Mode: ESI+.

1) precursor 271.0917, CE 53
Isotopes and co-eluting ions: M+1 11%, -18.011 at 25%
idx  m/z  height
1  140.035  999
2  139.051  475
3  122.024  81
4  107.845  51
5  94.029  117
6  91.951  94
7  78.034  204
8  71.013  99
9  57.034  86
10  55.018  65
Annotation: Likely formula C11H14N2O6 ([M+H]+, ion C11H15N2O6+). (p = 0.81). Retention 359 s.
Structure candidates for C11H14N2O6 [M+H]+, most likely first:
1 Beta-ribofuranosylpyridin-4-one 3-carboxamide, NC(=O)c1cn(C2OC(CO)C(O)C2O)ccc1=O, p=13%
NC(=O)c1cccn(C2OC(CO)C(O)C2O)c1=O, p=6%
something else, p=81%
Peaks:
55.018 C3H3O+
57.034 C3H5O+
71.013 C3H3O2+
78.034 C5H4N+
94.029 C5H4NO+
122.024 C6H4NO2+
139.051 C6H7N2O2+
140.035 C6H6NO3+

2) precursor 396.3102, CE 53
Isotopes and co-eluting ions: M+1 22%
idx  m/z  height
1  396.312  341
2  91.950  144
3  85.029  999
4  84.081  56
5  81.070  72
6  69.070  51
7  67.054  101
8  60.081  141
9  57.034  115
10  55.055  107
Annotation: Ion formula C23H42NO4+; adduct and structure open. (p = 1.00). Retention 359 s.
Peaks:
55.055 C4H7+
57.034 C3H5O+
60.081 C3H10N+
67.054 C5H7+
69.070 C5H9+
81.070 C6H9+
84.081 C5H10N+
85.029 C4H5O2+
396.312 C23H42NO4+ (precursor)

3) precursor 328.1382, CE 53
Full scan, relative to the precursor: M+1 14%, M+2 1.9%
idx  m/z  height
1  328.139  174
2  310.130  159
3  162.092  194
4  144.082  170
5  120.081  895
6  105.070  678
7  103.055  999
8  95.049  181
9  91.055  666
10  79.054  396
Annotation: Likely formula C15H21NO7 ([M+H]+, ion C15H22NO7+). (p = 0.99). Retention 362 s.
Structure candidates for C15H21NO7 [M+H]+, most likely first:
O=CC(NC(Cc1ccccc1)C(=O)O)C(O)C(O)C(O)CO, p=13%
O=C(O)C(Cc1ccccc1)NC1OC(CO)C(O)C(O)C1O (in silico), p=5%
something else, p=82%
Peaks:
79.054 C6H7+
91.055 C7H7+
95.049 C6H7O+
103.055 C8H7+
105.070 C8H9+
120.081 C8H10N+
144.082 C10H10N+
162.092 C10H12NO+
310.130 C15H20NO6+
328.139 C15H22NO7+ (precursor)

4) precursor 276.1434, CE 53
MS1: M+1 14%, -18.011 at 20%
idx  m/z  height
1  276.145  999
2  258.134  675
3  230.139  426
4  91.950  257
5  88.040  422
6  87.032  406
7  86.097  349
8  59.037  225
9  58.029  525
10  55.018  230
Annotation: Ion formula C12H22NO6+; adduct and structure open. (p = 0.97). Retention 362 s.
Structure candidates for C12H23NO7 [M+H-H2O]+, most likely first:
CC(C)CC(NC(C=O)C(O)C(O)C(O)CO)C(=O)O, p=13%
something else, p=87%
Peaks:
55.018 C3H3O+
58.029 C2H4NO+
86.097 C5H12N+
88.040 C3H6NO2+
230.139 C11H20NO4+
258.134 C12H20NO5+
276.145 C12H22NO6+ (precursor)

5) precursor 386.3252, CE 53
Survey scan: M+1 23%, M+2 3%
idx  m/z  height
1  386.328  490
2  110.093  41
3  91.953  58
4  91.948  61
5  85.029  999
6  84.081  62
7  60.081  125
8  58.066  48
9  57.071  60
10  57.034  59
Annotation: Ion formula C22H44NO4+; adduct and structure open. (p = 1.00). Retention 362 s.
Peaks:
57.034 C3H5O+
57.071 C4H9+
58.066 C3H8N+
60.081 C3H10N+
84.081 C5H10N+
85.029 C4H5O2+
386.328 C22H44NO4+ (precursor)

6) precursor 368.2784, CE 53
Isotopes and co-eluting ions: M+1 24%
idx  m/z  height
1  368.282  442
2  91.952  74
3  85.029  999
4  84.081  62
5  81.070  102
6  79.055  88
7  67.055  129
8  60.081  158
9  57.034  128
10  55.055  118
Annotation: Ion formula C21H38NO4+; adduct and structure open. (p = 1.00). Retention 362 s.
Peaks:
55.055 C4H7+
57.034 C3H5O+
60.081 C3H10N+
67.055 C5H7+
79.055 C6H7+
81.070 C6H9+
84.081 C5H10N+
85.029 C4H5O2+
368.282 C21H38NO4+ (precursor)

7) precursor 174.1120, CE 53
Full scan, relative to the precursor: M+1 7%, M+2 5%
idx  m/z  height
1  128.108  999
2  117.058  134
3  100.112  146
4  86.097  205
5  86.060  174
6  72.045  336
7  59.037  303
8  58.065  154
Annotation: Likely formula C8H15NO3 ([M+H]+, ion C8H16NO3+). Class: Carboxylic acids and derivatives. (p = 0.97). Retention 365 s.
Structure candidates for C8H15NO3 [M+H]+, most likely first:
N-acetyl-l-leucine, CC(=O)NC(CC(C)C)C(=O)O, p=37%
N-Acetyl-allo-isoleucine, CCC(C)C(NC(C)=O)C(=O)O, p=4%
3-methyl-2-(2-oxopropylamino)butanoic acid, CC(=O)CNC(C(=O)O)C(C)C, p=3%
something else, p=56%
Peaks:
58.065 C3H8N+
72.045 C3H6NO+
86.060 C4H8NO+
86.097 C5H12N+
100.112 C6H14N+
128.108 C7H14NO+

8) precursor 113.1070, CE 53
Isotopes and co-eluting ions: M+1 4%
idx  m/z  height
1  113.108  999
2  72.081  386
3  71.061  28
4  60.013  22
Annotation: Ion formula C6H13N2+; adduct and structure open. (p = 1.00). Retention 366 s.
Peaks:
71.061 C3H7N2+
72.081 C4H10N+
113.108 C6H13N2+ (precursor)

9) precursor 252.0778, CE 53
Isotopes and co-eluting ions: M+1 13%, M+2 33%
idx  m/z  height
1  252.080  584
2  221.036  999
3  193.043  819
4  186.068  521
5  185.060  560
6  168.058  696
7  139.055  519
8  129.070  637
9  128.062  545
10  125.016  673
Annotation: Likely formula C13H14ClNO2 ([M+H]+, ion C13H15ClNO2+). (p = 0.94). Retention 369 s.
Peaks:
125.016 C7H6Cl+
128.062 C10H8+•
129.070 C10H9+
139.055 C11H7+
168.058 C9H11ClN+
185.060 C9H12ClNO+•
186.068 C9H13ClNO+
193.043 C11H10ClO+
221.036 C12H10ClO2+
252.080 C13H15ClNO2+ (precursor)

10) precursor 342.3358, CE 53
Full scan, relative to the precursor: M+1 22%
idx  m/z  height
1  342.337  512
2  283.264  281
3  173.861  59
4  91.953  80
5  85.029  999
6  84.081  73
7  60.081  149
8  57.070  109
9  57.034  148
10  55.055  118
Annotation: Ion formula probably C21H44NO2+. (p = 0.75). Retention 372 s.
Structure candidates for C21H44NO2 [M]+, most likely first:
hexadecanoylcholine, CCCCCCCCCCCCCCCC(=O)OCC[N+](C)(C)C, p=19%
something else, p=81%
Peaks:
55.055 C4H7+
57.034 C3H5O+
57.070 C4H9+
60.081 C3H10N+
84.081 C5H10N+
85.029 C4H5O2+
283.264 C18H35O2+
342.337 C21H44NO2+ (precursor)

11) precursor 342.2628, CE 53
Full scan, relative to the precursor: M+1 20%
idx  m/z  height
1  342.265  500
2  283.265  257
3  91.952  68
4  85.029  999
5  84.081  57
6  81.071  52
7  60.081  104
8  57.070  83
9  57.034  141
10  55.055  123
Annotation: Ion formula C19H36NO4+; adduct and structure open. Class: Fatty Acyls. (p = 1.00). Retention 375 s.
Peaks:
55.055 C4H7+
57.034 C3H5O+
57.070 C4H9+
60.081 C3H10N+
81.071 C6H9+
84.081 C5H10N+
85.029 C4H5O2+
342.265 C19H36NO4+ (precursor)

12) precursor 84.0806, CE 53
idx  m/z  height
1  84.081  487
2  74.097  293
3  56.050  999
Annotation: Ion formula C5H10N+; adduct and structure open. (p = 1.00). Retention 378 s.
Structure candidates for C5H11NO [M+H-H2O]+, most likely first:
N-Butylformamide, CCCCNC=O, p=17%
Diethylformamide, CCN(C=O)CC, p=3%
something else, p=80%
Peaks:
56.050 C3H6N+
84.081 C5H10N+ (precursor)

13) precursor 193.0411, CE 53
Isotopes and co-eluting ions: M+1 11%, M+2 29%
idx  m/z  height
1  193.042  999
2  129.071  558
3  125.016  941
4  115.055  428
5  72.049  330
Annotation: Ion formula C11H10ClO+; adduct and structure open. (p = 0.92). Retention 379 s.
Structure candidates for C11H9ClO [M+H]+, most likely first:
4-(2-chlorophenyl)cyclopent-2-en-1-one, O=C1C=CC(c2ccccc2Cl)C1, p=7%
5-chloro-2-methylidene-3,4-dihydronaphthalen-1-one, C=C1CCc2c(Cl)cccc2C1=O, p=4%
something else, p=89%
Peaks:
115.055 C9H7+
125.016 C7H6Cl+
129.071 C10H9+
193.042 C11H10ClO+ (precursor)

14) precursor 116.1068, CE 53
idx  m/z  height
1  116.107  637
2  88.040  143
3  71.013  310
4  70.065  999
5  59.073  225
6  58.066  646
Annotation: Ion formula C6H14NO+; adduct and structure open. (p = 1.00). Retention 382 s.
Structure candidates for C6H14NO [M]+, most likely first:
Acetonyltrimethylammonium, CC(=O)C[N+](C)(C)C, p=34%
something else, p=66%
Peaks:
58.066 C3H8N+
70.065 C4H8N+
116.107 C6H14NO+ (precursor)

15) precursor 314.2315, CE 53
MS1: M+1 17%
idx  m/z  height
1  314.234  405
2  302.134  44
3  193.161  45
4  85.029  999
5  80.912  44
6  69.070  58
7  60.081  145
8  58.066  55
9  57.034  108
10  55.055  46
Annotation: Ion formula C17H32NO4+; adduct and structure open. (p = 1.00). Retention 385 s.
Peaks:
55.055 C4H7+
57.034 C3H5O+
58.066 C3H8N+
60.081 C3H10N+
69.070 C5H9+
85.029 C4H5O2+
314.234 C17H32NO4+ (precursor)

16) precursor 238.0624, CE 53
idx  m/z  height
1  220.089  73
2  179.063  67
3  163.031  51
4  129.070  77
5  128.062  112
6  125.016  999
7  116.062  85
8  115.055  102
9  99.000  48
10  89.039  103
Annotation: Ion formula C12H13ClNO2+; adduct and structure open. Class: Benzene and substituted derivatives. (p = 0.95). Retention 389 s.
Peaks:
89.039 C7H5+
99.000 C5H4Cl+
115.055 C9H7+
125.016 C7H6Cl+
128.062 C10H8+•
129.070 C10H9+
163.031 C10H8Cl+
179.063 C11H12Cl+

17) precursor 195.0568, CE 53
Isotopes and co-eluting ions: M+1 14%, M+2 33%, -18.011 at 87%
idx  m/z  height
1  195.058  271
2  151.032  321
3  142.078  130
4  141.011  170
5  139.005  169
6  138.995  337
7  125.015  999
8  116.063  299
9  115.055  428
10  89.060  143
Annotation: Ion formula C11H12ClO+; adduct and structure open. (p = 0.99). Retention 392 s.
Peaks:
115.055 C9H7+
116.063 C9H8+•
125.015 C7H6Cl+
138.995 C7H4ClO+
141.011 C7H6ClO+
142.078 C11H10+•
151.032 C9H8Cl+
195.058 C11H12ClO+ (precursor)

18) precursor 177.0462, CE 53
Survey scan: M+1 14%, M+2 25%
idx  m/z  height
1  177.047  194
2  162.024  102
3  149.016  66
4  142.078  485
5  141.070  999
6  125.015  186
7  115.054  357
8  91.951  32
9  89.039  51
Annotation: Ion formula C11H10Cl+; adduct and structure open. Possibly formed in the source. (p = 0.99). Retention 392 s.
Peaks:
89.039 C7H5+
115.054 C9H7+
125.015 C7H6Cl+
141.070 C11H9+
142.078 C11H10+•
149.016 C9H6Cl+
162.024 C10H7Cl+•
177.047 C11H10Cl+ (precursor)

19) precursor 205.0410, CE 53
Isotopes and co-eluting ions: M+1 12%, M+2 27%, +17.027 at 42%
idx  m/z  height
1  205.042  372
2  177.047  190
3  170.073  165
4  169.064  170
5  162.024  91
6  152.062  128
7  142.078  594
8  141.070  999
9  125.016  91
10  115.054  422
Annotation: Ion formula C12H10ClO+; adduct and structure open. Possibly formed in the source. (p = 0.99). Retention 395 s.
Peaks:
115.054 C9H7+
125.016 C7H6Cl+
141.070 C11H9+
142.078 C11H10+•
152.062 C12H8+•
169.064 C12H9O+
170.073 C12H10O+•
177.047 C11H10Cl+
205.042 C12H10ClO+ (precursor)

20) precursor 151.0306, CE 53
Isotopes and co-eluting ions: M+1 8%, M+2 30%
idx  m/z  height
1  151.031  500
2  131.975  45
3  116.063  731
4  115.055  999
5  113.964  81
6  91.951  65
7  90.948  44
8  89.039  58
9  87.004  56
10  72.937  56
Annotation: Ion formula C9H8Cl+; adduct and structure open. (p = 0.99). Retention 398 s.
Peaks:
89.039 C7H5+
115.055 C9H7+
116.063 C9H8+•
151.031 C9H8Cl+ (precursor)

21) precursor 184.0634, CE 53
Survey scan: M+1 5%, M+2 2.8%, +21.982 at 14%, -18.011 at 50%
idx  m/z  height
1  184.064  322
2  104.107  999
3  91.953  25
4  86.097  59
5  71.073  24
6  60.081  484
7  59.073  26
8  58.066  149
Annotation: Ion formula C5H14NO4S+; adduct and structure open. Class: Organic sulfuric acids and derivatives. (p = 1.00). Retention 401 s.
Peaks:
58.066 C3H8N+
60.081 C3H10N+
86.097 C5H12N+
104.107 C5H14NO+
184.064 C5H14NO4S+ (precursor)

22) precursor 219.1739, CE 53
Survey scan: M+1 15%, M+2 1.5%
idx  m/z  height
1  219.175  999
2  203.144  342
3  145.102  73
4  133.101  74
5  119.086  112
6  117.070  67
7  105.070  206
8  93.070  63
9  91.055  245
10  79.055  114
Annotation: Ion formula C15H23O+; adduct and structure open. (p = 1.00). Retention 404 s.
Peaks:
79.055 C6H7+
91.055 C7H7+
93.070 C7H9+
105.070 C8H9+
117.070 C9H9+
119.086 C9H11+
133.101 C10H13+
145.102 C11H13+
203.144 C14H19O+
219.175 C15H23O+ (precursor)

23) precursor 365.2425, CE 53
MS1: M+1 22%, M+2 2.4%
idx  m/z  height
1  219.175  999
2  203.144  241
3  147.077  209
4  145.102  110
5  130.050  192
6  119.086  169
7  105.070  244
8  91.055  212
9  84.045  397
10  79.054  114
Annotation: Likely formula C20H32N2O4 ([M+H]+, ion C20H33N2O4+). (p = 0.97). Retention 404 s.
Structure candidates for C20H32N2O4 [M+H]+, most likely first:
CC(C)(C)c1cc(CNC(CCC(N)=O)C(=O)O)cc(C(C)(C)C)c1O (in silico), p=9%
CC(C)(C)c1cc(CNC(=O)CCC(N)C(=O)O)cc(C(C)(C)C)c1O (in silico), p=5%
something else, p=86%
Peaks:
79.054 C6H7+
84.045 C4H6NO+
91.055 C7H7+
105.070 C8H9+
119.086 C9H11+
130.050 C5H8NO3+
145.102 C11H13+
147.077 C5H11N2O3+
203.144 C14H19O+
219.175 C15H23O+

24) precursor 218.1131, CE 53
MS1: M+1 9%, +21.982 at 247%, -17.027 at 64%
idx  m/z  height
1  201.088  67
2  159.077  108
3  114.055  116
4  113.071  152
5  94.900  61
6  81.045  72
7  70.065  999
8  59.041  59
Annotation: Tentative: Acetylcitrulline (C8H15N3O4, [M+H]+), CC(O)=NC(CCCNC(=N)O)C(=O)O, or a close isomer. Retention 405 s.
Peaks:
70.065 C4H8N+
113.071 C5H9N2O+
114.055 C5H8NO2+
159.077 C6H11N2O3+
201.088 C8H13N2O4+

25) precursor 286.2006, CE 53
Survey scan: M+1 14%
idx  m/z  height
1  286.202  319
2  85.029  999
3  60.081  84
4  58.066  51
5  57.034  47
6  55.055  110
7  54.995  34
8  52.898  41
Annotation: Ion formula C15H28NO4+; adduct and structure open. Class: Fatty Acyls. (p = 1.00). Retention 408 s.
Peaks:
55.055 C4H7+
57.034 C3H5O+
58.066 C3H8N+
60.081 C3H10N+
85.029 C4H5O2+
286.202 C15H28NO4+ (precursor)

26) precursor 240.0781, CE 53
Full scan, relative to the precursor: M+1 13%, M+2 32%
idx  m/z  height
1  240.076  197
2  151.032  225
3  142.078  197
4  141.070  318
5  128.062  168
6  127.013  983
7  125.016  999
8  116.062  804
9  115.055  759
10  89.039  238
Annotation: Ion formula C12H15ClNO2+; adduct and structure open. Class: Benzene and substituted derivatives. (p = 1.00). Retention 414 s.
Peaks:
89.039 C7H5+
115.055 C9H7+
116.062 C9H8+•
125.016 C7H6Cl+
128.062 C10H8+•
141.070 C11H9+
142.078 C11H10+•
151.032 C9H8Cl+

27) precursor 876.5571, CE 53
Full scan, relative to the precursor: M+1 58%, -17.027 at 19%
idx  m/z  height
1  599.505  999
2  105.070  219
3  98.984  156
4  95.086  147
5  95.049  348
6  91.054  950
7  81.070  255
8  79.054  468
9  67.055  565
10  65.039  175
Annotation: phosphatidylinositol; PI 36:4; C45H79O13P; [M+NH4]+. Only the total of carbons and double bonds is known. Retention 418 s.
Peaks:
65.039 C5H5+
67.055 C5H7+
79.054 C6H7+
81.070 C6H9+
91.054 C7H7+
95.049 C6H7O+
95.086 C7H11+
98.984 H4O4P+
105.070 C8H9+
599.505 C39H67O4+

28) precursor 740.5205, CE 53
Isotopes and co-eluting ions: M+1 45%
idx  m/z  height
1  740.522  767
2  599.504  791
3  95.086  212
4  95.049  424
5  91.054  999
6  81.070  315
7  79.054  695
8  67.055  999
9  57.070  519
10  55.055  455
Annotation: phosphatidylethanolamine; PE 36:4; C41H74NO8P; [M+H]+. Only the total of carbons and double bonds is known. Retention 421 s.
Peaks:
55.055 C4H7+
57.070 C4H9+
67.055 C5H7+
79.054 C6H7+
81.070 C6H9+
91.054 C7H7+
95.049 C6H7O+
95.086 C7H11+
599.504 C39H67O4+
740.522 C41H75NO8P+ (precursor)

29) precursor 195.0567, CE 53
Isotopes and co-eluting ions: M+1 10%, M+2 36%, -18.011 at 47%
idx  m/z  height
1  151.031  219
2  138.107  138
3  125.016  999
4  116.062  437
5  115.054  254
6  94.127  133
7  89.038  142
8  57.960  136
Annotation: Ion formula C11H12ClO+; adduct and structure open. (p = 0.99). Retention 422 s.
Structure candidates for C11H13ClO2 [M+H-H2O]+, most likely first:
2-(4-chlorophenyl)oxan-2-ol, OC1(c2ccc(Cl)cc2)CCCCO1, p=32%
5-(4-chlorophenyl)pentanoic acid, O=C(O)CCCCc1ccc(Cl)cc1, p=3%
something else, p=65%
Peaks:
89.038 C7H5+
115.054 C9H7+
116.062 C9H8+•
125.016 C7H6Cl+
151.031 C9H8Cl+

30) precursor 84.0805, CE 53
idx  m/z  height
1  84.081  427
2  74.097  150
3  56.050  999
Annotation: Ion formula C5H10N+; adduct and structure open. (p = 1.00). Retention 424 s.
Structure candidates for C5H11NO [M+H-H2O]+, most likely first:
N-Butylformamide, CCCCNC=O, p=17%
Diethylformamide, CCN(C=O)CC, p=3%
something else, p=80%
Peaks:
56.050 C3H6N+
84.081 C5H10N+ (precursor)

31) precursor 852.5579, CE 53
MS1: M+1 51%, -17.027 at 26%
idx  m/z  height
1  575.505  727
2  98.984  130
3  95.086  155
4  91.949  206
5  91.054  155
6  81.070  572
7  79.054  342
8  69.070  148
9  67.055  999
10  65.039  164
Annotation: PI 34:2, C43H79O13P, [M+NH4]+; phosphatidylinositol by its class-specific fragments. Sum composition; the individual chains are not resolved. Retention 425 s.
Peaks:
65.039 C5H5+
67.055 C5H7+
69.070 C5H9+
79.054 C6H7+
81.070 C6H9+
91.054 C7H7+
95.086 C7H11+
98.984 H4O4P+
575.505 C37H67O4+

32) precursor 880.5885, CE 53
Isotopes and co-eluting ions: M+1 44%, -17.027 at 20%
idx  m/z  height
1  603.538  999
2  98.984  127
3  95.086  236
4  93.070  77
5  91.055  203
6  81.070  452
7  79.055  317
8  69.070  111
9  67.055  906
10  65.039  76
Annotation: phosphatidylinositol; PI 36:2; C45H83O13P; [M+NH4]+. Retention 425 s.
Peaks:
65.039 C5H5+
67.055 C5H7+
69.070 C5H9+
79.055 C6H7+
81.070 C6H9+
91.055 C7H7+
93.070 C7H9+
95.086 C7H11+
98.984 H4O4P+
603.538 C39H71O4+

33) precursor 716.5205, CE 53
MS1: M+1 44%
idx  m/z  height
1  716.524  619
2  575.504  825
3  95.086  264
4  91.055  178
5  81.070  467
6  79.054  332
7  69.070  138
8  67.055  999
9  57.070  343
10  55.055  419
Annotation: Level 3: PE 34:2 | C39H74NO8P | [M+H]+. Retention 428 s.
Peaks:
55.055 C4H7+
57.070 C4H9+
67.055 C5H7+
69.070 C5H9+
79.054 C6H7+
81.070 C6H9+
91.055 C7H7+
95.086 C7H11+
575.504 C37H67O4+
716.524 C39H75NO8P+ (precursor)

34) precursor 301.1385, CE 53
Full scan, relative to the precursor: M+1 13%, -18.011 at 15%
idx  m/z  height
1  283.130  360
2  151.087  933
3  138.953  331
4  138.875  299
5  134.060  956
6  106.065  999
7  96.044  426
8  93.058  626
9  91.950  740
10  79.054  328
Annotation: Ion formula probably C13H21N2O6+. (p = 0.71). Retention 429 s.
Peaks:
79.054 C6H7+
93.058 C6H7N+•
96.044 C5H6NO+
106.065 C7H8N+
134.060 C8H8NO+
151.087 C8H11N2O+
283.130 C13H19N2O5+

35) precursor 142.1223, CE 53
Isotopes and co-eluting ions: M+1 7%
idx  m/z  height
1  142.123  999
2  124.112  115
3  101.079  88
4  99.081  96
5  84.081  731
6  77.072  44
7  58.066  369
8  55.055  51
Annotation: Ion formula C8H16NO+; adduct and structure open. (p = 1.00). Retention 431 s.
Peaks:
55.055 C4H7+
58.066 C3H8N+
84.081 C5H10N+
99.081 C6H11O+
124.112 C8H14N+
142.123 C8H16NO+ (precursor)

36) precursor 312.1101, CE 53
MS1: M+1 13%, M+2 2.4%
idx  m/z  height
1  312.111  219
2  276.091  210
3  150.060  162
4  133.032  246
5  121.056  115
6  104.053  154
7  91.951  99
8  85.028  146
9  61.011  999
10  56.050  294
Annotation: Likely formula C11H21NO7S ([M+H]+, ion C11H22NO7S+). (p = 0.95). Retention 432 s.
Peaks:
56.050 C3H6N+
61.011 C2H5S+
85.028 C4H5O2+
104.053 C4H10NS+
133.032 C5H9O2S+
150.060 C5H12NO2S+
276.091 C11H18NO5S+
312.111 C11H22NO7S+ (precursor)

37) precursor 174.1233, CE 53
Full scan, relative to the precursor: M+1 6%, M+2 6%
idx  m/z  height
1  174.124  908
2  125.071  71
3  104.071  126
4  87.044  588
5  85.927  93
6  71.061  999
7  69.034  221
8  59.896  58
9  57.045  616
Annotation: Likely formula C7H15N3O2 ([M+H]+, ion C7H16N3O2+). Class: Carboxylic acids and derivatives. (p = 0.96). Retention 432 s.
Structure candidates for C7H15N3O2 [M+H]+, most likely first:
CN=C(NC)NCCCC(=O)O (in silico), p=21%
something else, p=79%
Peaks:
57.045 C2H5N2+
69.034 C4H5O+
71.061 C3H7N2+
87.044 C4H7O2+
104.071 C4H10NO2+
125.071 C6H9N2O+
174.124 C7H16N3O2+ (precursor)

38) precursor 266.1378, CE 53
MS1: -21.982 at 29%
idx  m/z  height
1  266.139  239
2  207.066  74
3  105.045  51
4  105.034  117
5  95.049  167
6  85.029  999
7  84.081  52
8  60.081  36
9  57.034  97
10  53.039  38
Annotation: Ion formula C14H20NO4+; adduct and structure open. (p = 1.00). Retention 438 s.
Peaks:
57.034 C3H5O+
84.081 C5H10N+
85.029 C4H5O2+
95.049 C6H7O+
105.034 C7H5O+
207.066 C11H11O4+
266.139 C14H20NO4+ (precursor)

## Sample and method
Sample origin: Rattus norvegicus
Instrument: Thermo Q Exactive Orbitrap
Preparation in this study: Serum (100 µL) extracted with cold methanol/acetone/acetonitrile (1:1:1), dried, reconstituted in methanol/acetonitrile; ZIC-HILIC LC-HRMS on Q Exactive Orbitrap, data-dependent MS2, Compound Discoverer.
Material: serum
Dose: 15 mg/kg/day
Treatment: fluoxetine
Health: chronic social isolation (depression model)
Time: 3 weeks treatment
Dataset: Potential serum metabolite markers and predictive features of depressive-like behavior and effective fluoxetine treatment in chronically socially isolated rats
